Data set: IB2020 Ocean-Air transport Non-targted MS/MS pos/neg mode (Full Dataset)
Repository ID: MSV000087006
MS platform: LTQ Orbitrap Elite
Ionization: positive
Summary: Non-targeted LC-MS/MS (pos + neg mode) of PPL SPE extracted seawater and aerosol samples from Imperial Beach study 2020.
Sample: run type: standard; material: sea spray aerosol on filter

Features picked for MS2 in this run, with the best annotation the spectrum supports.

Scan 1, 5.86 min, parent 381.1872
'97.0644': 0.04 C6H9O+, '115.0748': 0.04 C6H11O2+, '123.0411': 0.09, '123.0799': 0.08, '137.0958': 0.04 C9H13O+, '163.0728': 0.04 C8H12NaO2+, '165.0895': 0.03 C10H13O2+, '169.0467': 0.08 C6H10NaO4+, '177.0882': 0.10 C9H14NaO2+, '179.0676': 0.04 C8H12NaO3+, '181.0836': 0.04 C8H14NaO3+, '193.0831': 0.08 C9H14NaO3+, '207.0985': 0.04 C10H16NaO3+, '209.0778': 0.35 C9H14NaO4+, '221.1144': 0.08 C11H18NaO3+, '223.0936': 0.06 C10H16NaO4+, '233.1156': 0.06 C12H18NaO3+, '233.1506': 0.12 C13H22NaO2+, '235.1297': 0.23 C12H20NaO3+, '249.1089': 0.06 C12H18NaO4+, '251.0883': 0.08 C11H16NaO5+, '251.1241': 0.07 C12H20NaO4+, '261.1096': 0.06, '265.1034': 0.04 C12H18NaO5+, '267.0831': 0.05 C11H16NaO6+, '267.1190': 0.09 C12H20NaO5+, '281.1341': 0.04 C13H22NaO5+, '293.1345': 0.10 C14H22NaO5+ (C4H8O2 lost), '293.1703': 0.06 C15H26NaO4+ (C3H4O3 lost), '307.1500': 0.06 C15H24NaO5+ (C3H6O2 lost), '319.1865': 0.04 C17H28NaO4+ (CH2O3 lost), '321.1287': 0.31 C15H22NaO6+ (C3H8O lost), '321.1654': 0.29 C16H26NaO5+ (C2H4O2 lost), '323.1442': 0.05 C15H24NaO6+ (C3H6O lost), '363.1754': 0.07 C18H28NaO6+ (H2O lost), '381.1854': 1.00 precursor
Call: C18H30NaO7+; most likely C18H30O7 as [M+Na]+. No structure assigned.

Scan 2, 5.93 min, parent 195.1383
'85.0643': 0.04 C5H9O+, '93.0692': 0.02, '107.0851': 0.03, '109.1009': 0.02, '111.0800': 0.08 C7H11O+ (C5H8O lost), '119.0851': 0.04 C9H11+ (C3H8O2 lost), '121.1007': 0.25 C9H13+ (C3H6O2 lost), '135.0800': 0.03, '135.1164': 0.12 C10H15+ (C2H4O2 lost), '137.0956': 0.85 C9H13O+ (C3H6O lost), '149.0957': 0.03, '149.1320': 0.10 C11H17+ (CH2O2 lost), '152.0826': 0.03, '153.0905': 0.16 C9H13O2+ (C3H6 lost), '153.1269': 0.03, '159.1162': 0.04 C12H15+ (2 H2O lost), '177.0903': 0.02, '177.1268': 0.29 C12H17O+ (H2O lost), '195.1372': 1.00 precursor
Call: Ion formula C12H19O2+; adduct and structure open.

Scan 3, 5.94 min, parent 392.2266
'88.0749': 0.17, '95.0858': 0.29 C7H11+, '97.0642': 0.79 C6H9O+, '99.0435': 1.00 C5H7O2+, '101.0597': 0.57 C5H9O2+, '111.0803': 0.16 C7H11O+, '113.0592': 0.91 C6H9O2+, '114.1211': 0.17, '115.0751': 0.40 C6H11O2+, '123.0806': 0.52, '137.0959': 0.17 C9H13O+, '152.0705': 0.42 C8H10NO2+, '157.0856': 0.16 C8H13O3+, '191.0677': 0.30, '192.0715': 0.27, '205.0836': 0.37, '206.0869': 0.26, '242.9134': 0.16, '263.1156': 0.30, '268.2299': 0.18, '290.1120': 0.39, '305.1378': 0.48, '334.1698': 0.32, '346.9636': 0.16, '374.1653': 0.26, '374.2014': 0.17, '374.2676': 0.33
Call: Ion formula C18H34NO8+; adduct and structure open. This ion alone may not settle the call.

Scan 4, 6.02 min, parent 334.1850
'69.0694': 0.15 C5H9+, '73.0648': 0.06 C4H9O+, '79.0541': 0.06 C6H7+, '81.0699': 0.05 C6H9+, '85.0283': 0.04, '85.0644': 0.06 C5H9O+, '93.0698': 0.05 C7H9+, '95.0486': 0.04, '95.0850': 0.17 C7H11+, '97.0642': 1.00 C6H9O+, '99.0434': 0.13 C5H7O2+, '101.0591': 0.43 C5H9O2+, '109.0641': 0.19 C7H9O+, '109.1006': 0.04 C8H13+, '111.0434': 0.13 C6H7O2+, '111.0798': 0.20 C7H11O+, '113.0592': 0.50 C6H9O2+, '113.0956': 0.03, '115.0748': 0.23 C6H11O2+, '121.0643': 0.10 C8H9O+, '123.0798': 0.14, '125.0591': 0.11 C7H9O2+, '127.0749': 0.06 C7H11O2+, '131.0697': 0.25 C6H11O3+, '137.0954': 0.12 C9H13O+, '139.0743': 0.07 C8H11O2+, '141.0902': 0.11 C8H13O2+, '147.0799': 0.04 C10H11O+, '149.0590': 0.25 C9H9O2+, '155.1060': 0.05 C9H15O2+, '165.0899': 0.08 C10H13O2+, '167.0704': 0.06 C9H11O3+, '169.0854': 0.32 C9H13O3+, '171.1010': 0.07 C9H15O3+, '179.1060': 0.05 C11H15O2+, '183.1007': 0.03
Call: C15H28NO7+; most likely C15H24O7 as [M+NH4]+. No structure assigned.

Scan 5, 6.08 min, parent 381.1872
'121.0619': 0.03, '123.0412': 0.06, '123.0799': 0.03, '137.0958': 0.03, '163.0727': 0.06 C8H12NaO2+, '177.0881': 0.32 C9H14NaO2+, '179.0678': 0.03, '179.1038': 0.49 C9H16NaO2+, '181.0835': 0.03, '191.0674': 0.03, '193.0831': 0.04 C9H14NaO3+, '195.0991': 0.03, '209.0778': 1.00 C9H14NaO4+, '210.0808': 0.04, '215.1400': 0.07 C13H20NaO+, '219.1354': 0.03, '221.1144': 0.04, '223.0934': 0.50 C10H16NaO4+, '224.0965': 0.03, '233.1505': 0.43 C13H22NaO2+, '234.1542': 0.03, '251.0885': 0.05 C11H16NaO5+, '251.1244': 0.04, '259.1664': 0.03, '267.1196': 0.03, '275.1608': 0.05 C15H24NaO3+, '285.1459': 0.03, '293.1349': 0.04 C14H22NaO5+ (C4H8O2 lost), '293.1706': 0.03, '303.1556': 0.09 C16H24NaO4+ (C2H6O3 lost), '307.1502': 0.10 C15H24NaO5+ (C3H6O2 lost), '321.1311': 0.03, '321.1660': 0.45 C16H26NaO5+ (C2H4O2 lost), '322.1694': 0.04, '323.1449': 0.03, '381.1862': 0.75 precursor
Call: C18H30NaO7+; most likely C18H30O7 as [M+Na]+. No structure assigned.
